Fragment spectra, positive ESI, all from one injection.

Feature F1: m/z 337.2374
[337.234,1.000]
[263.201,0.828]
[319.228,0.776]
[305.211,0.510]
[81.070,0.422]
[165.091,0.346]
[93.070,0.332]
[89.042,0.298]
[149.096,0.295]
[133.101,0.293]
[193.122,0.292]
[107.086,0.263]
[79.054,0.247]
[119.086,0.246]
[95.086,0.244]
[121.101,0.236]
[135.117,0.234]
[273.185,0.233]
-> Not annotated. Retention time: 10.6 min.

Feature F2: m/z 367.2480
[149.096,1.000] "C10H13O+"
[335.221,0.541] "C20H31O4+ (loss of CH4O)"
[95.086,0.393] "C7H11+"
[179.107,0.337] "C11H15O2+"
[81.070,0.273] "C6H9+"
[123.081,0.259] "C8H11O+"
[93.070,0.227] "C7H9+"
[133.101,0.197] "C10H13+"
[107.086,0.191] "C8H11+"
[135.080,0.174] "C9H11O+"
[105.070,0.172] "C8H9+"
[109.101,0.170] "C8H13+"
[119.086,0.165] "C9H11+"
[109.065,0.148] "C7H9O+"
[145.101,0.140] "C11H13+"
[79.054,0.135] "C6H7+"
[91.054,0.134] "C7H7+"
[131.086,0.132] "C10H11+"
-> Ion formula C21H35O5+; adduct and structure open. Confidence 1.00. Retention time: 10.4 min.

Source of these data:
Source given for the study: Ocean Environmental Samples
Instrument: Q Exactive
Study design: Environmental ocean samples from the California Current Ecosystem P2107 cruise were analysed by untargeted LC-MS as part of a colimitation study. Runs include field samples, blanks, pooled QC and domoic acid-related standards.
Run details: method: Q Exactive
Project: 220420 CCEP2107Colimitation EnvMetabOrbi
